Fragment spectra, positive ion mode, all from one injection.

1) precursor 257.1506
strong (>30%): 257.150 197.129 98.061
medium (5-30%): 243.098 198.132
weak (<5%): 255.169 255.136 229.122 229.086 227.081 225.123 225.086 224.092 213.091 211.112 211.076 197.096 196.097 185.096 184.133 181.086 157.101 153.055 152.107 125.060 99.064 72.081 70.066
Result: Ion formula C12H21N2O4+; adduct and structure open. Class: Carboxylic acids and derivatives. Retention 3.9 min.
Annotated peaks: 257.150 = C12H21N2O4+ precursor | 197.129 = C10H17N2O2+ | 98.061 = C5H8NO+

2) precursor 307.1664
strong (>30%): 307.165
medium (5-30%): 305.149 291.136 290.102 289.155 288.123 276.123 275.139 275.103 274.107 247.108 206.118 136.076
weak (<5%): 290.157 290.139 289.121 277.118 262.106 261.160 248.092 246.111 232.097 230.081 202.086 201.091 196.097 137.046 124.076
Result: Ion formula C16H23N2O4+; adduct and structure open. Retention 3.9 min.
Annotated peaks: 307.165 = C16H23N2O4+ precursor | 291.136 = C15H19N2O4+ | 290.139 = C16H20NO4+ | 289.155 = C16H21N2O3+ | 277.118 = C14H17N2O4+ | 276.123 = C15H18NO4+ | 275.139 = C15H19N2O3+ | 261.160 = C15H21N2O2+ | 248.092 = C13H14NO4+ | 247.108 = C13H15N2O3+ | 246.111 = C14H16NO3+ | 232.097 = C13H14NO3+ | 230.081 = C13H12NO3+ | 206.118 = C12H16NO2+ | 202.086 = C12H12NO2+ | 201.091 = C13H13O2+ | 196.097 = C10H14NO3+ | 136.076 = C8H10NO+ | 124.076 = C7H10NO+

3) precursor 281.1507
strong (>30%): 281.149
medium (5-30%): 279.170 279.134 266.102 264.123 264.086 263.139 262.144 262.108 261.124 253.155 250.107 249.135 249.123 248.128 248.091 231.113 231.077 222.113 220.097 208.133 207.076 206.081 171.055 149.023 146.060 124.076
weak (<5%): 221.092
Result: Ion formula C14H21N2O4+; adduct and structure open. Retention 3.9 min.
Annotated peaks: 281.149 = C14H21N2O4+ precursor | 264.123 = C14H18NO4+ | 263.139 = C14H19N2O3+ | 253.155 = C13H21N2O3+ | 250.107 = C13H16NO4+ | 249.123 = C13H17N2O3+ | 231.113 = C13H15N2O2+ | 222.113 = C12H16NO3+ | 221.092 = C11H13N2O3+ | 220.097 = C12H14NO3+ | 208.133 = C12H18NO2+ | 207.076 = C10H11N2O3+ | 206.081 = C11H12NO3+ | 149.023 = C8H5O3+ | 146.060 = C9H8NO+ | 124.076 = C7H10NO+

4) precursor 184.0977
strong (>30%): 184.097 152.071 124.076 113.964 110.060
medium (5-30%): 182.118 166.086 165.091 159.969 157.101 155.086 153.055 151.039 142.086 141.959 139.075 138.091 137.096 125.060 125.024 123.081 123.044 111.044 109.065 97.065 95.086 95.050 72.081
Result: Ion formula C9H14NO3+; adduct and structure open. Retention 3.9 min.
Annotated peaks: 184.097 = C9H14NO3+ precursor | 166.086 = C9H12NO2+ | 153.055 = C8H9O3+ | 152.071 = C8H10NO2+ | 142.086 = C7H12NO2+ | 139.075 = C8H11O2+ | 138.091 = C8H12NO+ | 125.060 = C7H9O2+ | 125.024 = C6H5O3+ | 124.076 = C7H10NO+ | 123.081 = C8H11O+ | 123.044 = C7H7O2+ | 111.044 = C6H7O2+ | 110.060 = C6H8NO+ | 109.065 = C7H9O+ | 97.065 = C6H9O+ | 95.086 = C7H11+ | 95.050 = C6H7O+ | 72.081 = C4H10N+

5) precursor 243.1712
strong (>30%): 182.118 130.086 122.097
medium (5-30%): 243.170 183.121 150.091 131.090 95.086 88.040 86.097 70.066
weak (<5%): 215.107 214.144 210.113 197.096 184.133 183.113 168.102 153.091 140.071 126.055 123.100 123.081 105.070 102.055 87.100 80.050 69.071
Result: Likely formula C12H22N2O3 ([M+H]+, ion C12H23N2O3+). Class: Carboxylic acids and derivatives. Retention 3.9 min.
Chance of each structure for C12H22N2O3 [M+H]+: CCC(C)C(N)C(=O)N1CCCC1C(=O)OC (in silico), p=13% | none of these, p=87%
Annotated peaks: 243.170 = C12H23N2O3+ precursor | 182.118 = C10H16NO2+ | 168.102 = C9H14NO2+ | 150.091 = C9H12NO+ | 130.086 = C6H12NO2+ | 122.097 = C8H12N+ | 95.086 = C7H11+ | 88.040 = C3H6NO2+ | 86.097 = C5H12N+ | 70.066 = C4H8N+

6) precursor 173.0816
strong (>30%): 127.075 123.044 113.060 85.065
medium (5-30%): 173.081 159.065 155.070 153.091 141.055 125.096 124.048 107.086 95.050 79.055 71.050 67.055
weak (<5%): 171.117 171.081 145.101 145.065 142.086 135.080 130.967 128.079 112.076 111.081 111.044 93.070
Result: Ion formula C8H13O4+; adduct and structure open. Retention 3.9 min.
Annotated peaks: 173.081 = C8H13O4+ precursor | 159.065 = C7H11O4+ | 155.070 = C8H11O3+ | 141.055 = C7H9O3+ | 127.075 = C7H11O2+ | 123.044 = C7H7O2+ | 113.060 = C6H9O2+ | 111.044 = C6H7O2+ | 95.050 = C6H7O+ | 93.070 = C7H9+ | 85.065 = C5H9O+ | 79.055 = C6H7+ | 71.050 = C4H7O+ | 67.055 = C5H7+

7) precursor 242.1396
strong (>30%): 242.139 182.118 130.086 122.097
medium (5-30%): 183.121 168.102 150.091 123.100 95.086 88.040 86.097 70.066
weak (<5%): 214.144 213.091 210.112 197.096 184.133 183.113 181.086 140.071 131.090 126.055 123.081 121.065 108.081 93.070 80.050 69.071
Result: Ion formula C12H20NO4+; adduct and structure open. Class: Carboxylic acids and derivatives. Retention 3.9 min.
Annotated peaks: 242.139 = C12H20NO4+ precursor | 182.118 = C10H16NO2+ | 168.102 = C9H14NO2+ | 150.091 = C9H12NO+ | 130.086 = C6H12NO2+ | 122.097 = C8H12N+ | 95.086 = C7H11+ | 88.040 = C3H6NO2+ | 86.097 = C5H12N+ | 70.066 = C4H8N+

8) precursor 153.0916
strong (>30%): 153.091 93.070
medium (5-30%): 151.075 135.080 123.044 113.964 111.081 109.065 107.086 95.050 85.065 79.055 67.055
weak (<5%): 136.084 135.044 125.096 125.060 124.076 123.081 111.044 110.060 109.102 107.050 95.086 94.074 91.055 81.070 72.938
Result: Ion formula C9H13O2+; adduct and structure open. Retention 3.9 min.
Annotated peaks: 153.091 = C9H13O2+ precursor | 135.080 = C9H11O+ | 125.096 = C8H13O+ | 125.060 = C7H9O2+ | 123.081 = C8H11O+ | 123.044 = C7H7O2+ | 111.081 = C7H11O+ | 111.044 = C6H7O2+ | 109.102 = C8H13+ | 109.065 = C7H9O+ | 107.086 = C8H11+ | 107.050 = C7H7O+ | 95.086 = C7H11+ | 95.050 = C6H7O+ | 93.070 = C7H9+ | 91.055 = C7H7+ | 85.065 = C5H9O+ | 81.070 = C6H9+ | 79.055 = C6H7+ | 67.055 = C5H7+

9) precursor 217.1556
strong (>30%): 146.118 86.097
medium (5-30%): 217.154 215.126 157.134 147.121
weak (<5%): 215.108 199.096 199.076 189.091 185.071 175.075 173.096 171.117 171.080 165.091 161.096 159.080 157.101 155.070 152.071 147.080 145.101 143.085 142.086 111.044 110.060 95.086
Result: Likely formula C10H20N2O3 ([M+H]+, ion C10H21N2O3+). Class: Carboxylic acids and derivatives. Retention 3.9 min.
Annotated peaks: 217.154 = C10H21N2O3+ precursor | 157.134 = C8H17N2O+ | 146.118 = C7H16NO2+ | 86.097 = C5H12N+

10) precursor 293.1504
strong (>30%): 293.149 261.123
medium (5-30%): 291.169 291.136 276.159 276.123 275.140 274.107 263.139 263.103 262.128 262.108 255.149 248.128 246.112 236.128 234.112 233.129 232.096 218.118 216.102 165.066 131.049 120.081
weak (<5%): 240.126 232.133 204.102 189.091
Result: Ion formula C15H21N2O4+; adduct and structure open. Retention 3.9 min.
Annotated peaks: 293.149 = C15H21N2O4+ precursor | 276.123 = C15H18NO4+ | 275.140 = C15H19N2O3+ | 263.139 = C14H19N2O3+ | 263.103 = C13H15N2O4+ | 262.108 = C14H16NO4+ | 261.123 = C14H17N2O3+ | 248.128 = C14H18NO3+ | 246.112 = C14H16NO3+ | 240.126 = C15H16N2O+• | 236.128 = C13H18NO3+ | 234.112 = C13H16NO3+ | 233.129 = C13H17N2O2+ | 232.133 = C14H18NO2+ | 232.096 = C13H14NO3+ | 218.118 = C13H16NO2+ | 216.102 = C13H14NO2+ | 204.102 = C12H14NO2+ | 189.091 = C12H13O2+ | 165.066 = C8H9N2O2+ | 131.049 = C9H7O+ | 120.081 = C8H10N+

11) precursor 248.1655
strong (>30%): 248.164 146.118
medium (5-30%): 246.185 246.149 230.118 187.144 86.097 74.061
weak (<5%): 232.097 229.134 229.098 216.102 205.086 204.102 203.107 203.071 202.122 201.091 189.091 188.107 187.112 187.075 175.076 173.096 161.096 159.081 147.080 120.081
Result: Ion formula C15H22NO2+; adduct and structure open. Retention 4.0 min.
Chance of each structure for C15H21NO2 [M+H]+: Naxagolide, CCCN1CCOC2c3cc(O)ccc3CCC21, p=32% | none of these, p=68%
Annotated peaks: 248.164 = C15H22NO2+ precursor | 204.102 = C12H14NO2+ | 203.107 = C13H15O2+ | 202.122 = C13H16NO+ | 189.091 = C12H13O2+ | 188.107 = C12H14NO+ | 187.112 = C13H15O+ | 175.076 = C11H11O2+ | 173.096 = C12H13O+ | 161.096 = C11H13O+ | 159.081 = C11H11O+ | 147.080 = C10H11O+ | 146.118 = C7H16NO2+ | 120.081 = C8H10N+ | 86.097 = C5H12N+ | 74.061 = C3H8NO+

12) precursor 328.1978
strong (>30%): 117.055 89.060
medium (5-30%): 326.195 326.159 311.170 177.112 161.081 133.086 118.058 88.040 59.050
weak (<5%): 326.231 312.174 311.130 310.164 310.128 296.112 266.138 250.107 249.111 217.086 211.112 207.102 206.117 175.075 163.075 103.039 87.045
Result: Likely formula C13H26O8 ([M+NH4]+, ion C13H30NO8+). Retention 4.0 min.
Chance of each structure for C13H26O8 [M+NH4]+: O=COCCOCCOCCOCCOCCOCCO, p=45% | COC(=O)COCCOCCOCCOCCOCCO, p=11% | none of these, p=44%
Annotated peaks: 311.170 = C13H27O8+ | 177.112 = C8H17O4+ | 161.081 = C7H13O4+ | 133.086 = C6H13O3+ | 117.055 = C5H9O3+ | 89.060 = C4H9O2+ | 59.050 = C3H7O+

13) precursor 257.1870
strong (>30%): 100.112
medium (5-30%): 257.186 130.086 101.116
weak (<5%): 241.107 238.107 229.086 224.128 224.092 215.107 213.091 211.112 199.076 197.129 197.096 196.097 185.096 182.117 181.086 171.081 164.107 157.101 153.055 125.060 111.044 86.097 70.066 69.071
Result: Likely formula C13H24N2O3 ([M+H]+, ion C13H25N2O3+). Class: Carboxylic acids and derivatives. Retention 4.0 min.
Annotated peaks: 257.186 = C13H25N2O3+ precursor | 130.086 = C6H12NO2+ | 100.112 = C6H14N+

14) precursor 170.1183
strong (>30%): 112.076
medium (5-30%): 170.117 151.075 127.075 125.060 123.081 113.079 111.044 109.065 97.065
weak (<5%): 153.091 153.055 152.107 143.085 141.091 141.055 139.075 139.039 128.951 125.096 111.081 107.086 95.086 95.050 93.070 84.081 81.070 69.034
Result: Ion formula C9H16NO2+; adduct and structure open. Retention 4.0 min.
Annotated peaks: 170.117 = C9H16NO2+ precursor | 153.091 = C9H13O2+ | 139.075 = C8H11O2+ | 127.075 = C7H11O2+ | 125.060 = C7H9O2+ | 123.081 = C8H11O+ | 112.076 = C6H10NO+ | 111.081 = C7H11O+ | 111.044 = C6H7O2+ | 109.065 = C7H9O+ | 97.065 = C6H9O+ | 84.081 = C5H10N+

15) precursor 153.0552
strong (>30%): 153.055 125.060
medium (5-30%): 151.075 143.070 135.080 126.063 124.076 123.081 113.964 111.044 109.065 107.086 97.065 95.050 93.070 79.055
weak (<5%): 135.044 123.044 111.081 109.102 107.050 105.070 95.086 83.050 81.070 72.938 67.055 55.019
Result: Ion formula C8H9O3+; adduct and structure open. Retention 4.0 min.
Annotated peaks: 153.055 = C8H9O3+ precursor | 125.060 = C7H9O2+ | 123.044 = C7H7O2+ | 111.044 = C6H7O2+ | 109.065 = C7H9O+ | 97.065 = C6H9O+ | 95.050 = C6H7O+ | 79.055 = C6H7+ | 67.055 = C5H7+

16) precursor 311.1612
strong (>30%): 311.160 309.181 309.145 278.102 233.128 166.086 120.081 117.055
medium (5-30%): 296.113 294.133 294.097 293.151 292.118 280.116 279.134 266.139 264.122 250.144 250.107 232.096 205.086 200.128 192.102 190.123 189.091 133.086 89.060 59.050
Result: Tentative composition C15H23N2O5+. Retention 4.0 min.
Annotated peaks: 311.160 = C15H23N2O5+ precursor | 294.133 = C15H20NO5+ | 293.151 = C15H21N2O4+ | 279.134 = C14H19N2O4+ | 266.139 = C14H20NO4+ | 264.122 = C14H18NO4+ | 250.144 = C14H20NO3+ | 250.107 = C13H16NO4+ | 233.128 = C13H17N2O2+ | 232.096 = C13H14NO3+ | 205.086 = C12H13O3+ | 200.128 = C10H18NO3+ | 192.102 = C11H14NO2+ | 190.123 = C12H16NO+ | 189.091 = C12H13O2+ | 166.086 = C9H12NO2+ | 133.086 = C6H13O3+ | 120.081 = C8H10N+ | 117.055 = C5H9O3+ | 89.060 = C4H9O2+ | 59.050 = C3H7O+

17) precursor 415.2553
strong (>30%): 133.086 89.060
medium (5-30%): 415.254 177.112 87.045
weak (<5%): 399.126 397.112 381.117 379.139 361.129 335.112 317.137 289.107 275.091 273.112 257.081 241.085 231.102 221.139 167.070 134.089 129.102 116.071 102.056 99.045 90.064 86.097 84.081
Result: Nonaethylene glycol, OCCOCCOCCOCCOCCOCCOCCOCCOCCO; C18H38O10, [M+H]+. No standard was run. Class: Organooxygen compounds. Retention 4.0 min.
Chance of each structure for C18H38O10 [M+H]+: Nonaethylene glycol, OCCOCCOCCOCCOCCOCCOCCOCCOCCO, p=93% | none of these, p=7%
Annotated peaks: 415.254 = C18H39O10+ precursor | 177.112 = C8H17O4+ (*CCOCCOCCOCCO) | 133.086 = C6H13O3+ (*CCOCCOCCO) | 89.060 = C4H9O2+ (*CCOCCO) | 87.045 = C4H7O2+

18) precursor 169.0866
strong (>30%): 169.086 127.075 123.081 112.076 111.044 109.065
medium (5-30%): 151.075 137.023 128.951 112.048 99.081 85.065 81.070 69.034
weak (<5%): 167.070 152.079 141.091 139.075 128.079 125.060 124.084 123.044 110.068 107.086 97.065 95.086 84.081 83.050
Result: Ion formula C9H13O3+; adduct and structure open. Retention 4.0 min.
Annotated peaks: 169.086 = C9H13O3+ precursor | 151.075 = C9H11O2+ | 141.091 = C8H13O2+ | 127.075 = C7H11O2+ | 125.060 = C7H9O2+ | 123.081 = C8H11O+ | 111.044 = C6H7O2+ | 109.065 = C7H9O+ | 99.081 = C6H11O+ | 97.065 = C6H9O+ | 85.065 = C5H9O+ | 81.070 = C6H9+ | 69.034 = C4H5O+

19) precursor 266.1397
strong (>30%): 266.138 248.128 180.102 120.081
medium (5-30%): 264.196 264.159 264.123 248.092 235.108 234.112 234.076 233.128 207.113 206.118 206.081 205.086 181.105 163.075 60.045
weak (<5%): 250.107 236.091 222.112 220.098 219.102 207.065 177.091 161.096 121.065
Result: Ion formula C14H20NO4+; adduct and structure open. Class: Carboxylic acids and derivatives. Retention 4.0 min.
Annotated peaks: 266.138 = C14H20NO4+ precursor | 250.107 = C13H16NO4+ | 248.128 = C14H18NO3+ | 236.091 = C12H14NO4+ | 234.112 = C13H16NO3+ | 222.112 = C12H16NO3+ | 220.098 = C12H14NO3+ | 219.102 = C13H15O3+ | 207.065 = C11H11O4+ | 206.118 = C12H16NO2+ | 206.081 = C11H12NO3+ | 205.086 = C12H13O3+ | 180.102 = C10H14NO2+ | 177.091 = C11H13O2+ | 163.075 = C10H11O2+ | 161.096 = C11H13O+ | 121.065 = C8H9O+ | 120.081 = C8H10N+ | 60.045 = C2H6NO+

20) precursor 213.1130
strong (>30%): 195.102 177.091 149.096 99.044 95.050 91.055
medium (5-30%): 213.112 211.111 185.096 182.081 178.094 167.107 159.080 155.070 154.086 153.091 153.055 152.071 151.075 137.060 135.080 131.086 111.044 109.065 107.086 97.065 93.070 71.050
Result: Ion formula C11H17O4+; adduct and structure open. Retention 4.0 min.
Annotated peaks: 213.112 = C11H17O4+ precursor | 195.102 = C11H15O3+ | 177.091 = C11H13O2+ | 167.107 = C10H15O2+ | 159.080 = C11H11O+ | 155.070 = C8H11O3+ | 153.091 = C9H13O2+ | 153.055 = C8H9O3+ | 151.075 = C9H11O2+ | 149.096 = C10H13O+ | 137.060 = C8H9O2+ | 135.080 = C9H11O+ | 131.086 = C10H11+ | 111.044 = C6H7O2+ | 109.065 = C7H9O+ | 107.086 = C8H11+ | 99.044 = C5H7O2+ | 97.065 = C6H9O+ | 95.050 = C6H7O+ | 93.070 = C7H9+ | 91.055 = C7H7+ | 71.050 = C4H7O+

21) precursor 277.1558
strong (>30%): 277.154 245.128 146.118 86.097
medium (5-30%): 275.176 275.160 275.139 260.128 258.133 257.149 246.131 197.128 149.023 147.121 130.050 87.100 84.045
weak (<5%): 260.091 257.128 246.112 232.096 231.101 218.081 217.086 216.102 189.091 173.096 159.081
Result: Tentative composition C15H21N2O3+. Possibly formed in the source. Retention 4.0 min.
Annotated peaks: 277.154 = C15H21N2O3+ precursor | 260.128 = C15H18NO3+ | 246.112 = C14H16NO3+ | 245.128 = C14H17N2O2+ | 231.101 = C14H15O3+ | 218.081 = C12H12NO3+ | 217.086 = C13H13O3+ | 216.102 = C13H14NO2+ | 197.128 = C10H17N2O2+ | 149.023 = C8H5O3+ | 146.118 = C7H16NO2+ | 130.050 = C5H8NO3+ | 86.097 = C5H12N+ | 84.045 = C4H6NO+

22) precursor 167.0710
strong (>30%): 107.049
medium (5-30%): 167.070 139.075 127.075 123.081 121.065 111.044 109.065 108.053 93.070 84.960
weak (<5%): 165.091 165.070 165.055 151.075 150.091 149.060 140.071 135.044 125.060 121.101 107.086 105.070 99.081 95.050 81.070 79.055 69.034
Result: Ion formula C9H11O3+; adduct and structure open. Retention 4.0 min.
Annotated peaks: 167.070 = C9H11O3+ precursor | 149.060 = C9H9O2+ | 139.075 = C8H11O2+ | 125.060 = C7H9O2+ | 123.081 = C8H11O+ | 121.065 = C8H9O+ | 111.044 = C6H7O2+ | 109.065 = C7H9O+ | 107.049 = C7H7O+ | 93.070 = C7H9+

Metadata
Listed for the study as a whole: Synechococcus, environmental samples
MS platform: Q Exactive HF-X
Preparation in this study: Solid-phase extracted (PPL) marine DOM samples; LC-MS/MS on Q Exactive HF-X, positive ionisation, MS2 acquisition.
Run details: method: positive mode, MS2, Q Exactive HF-X
Study: DOM Interlab-LCMS 2021 - lab 18
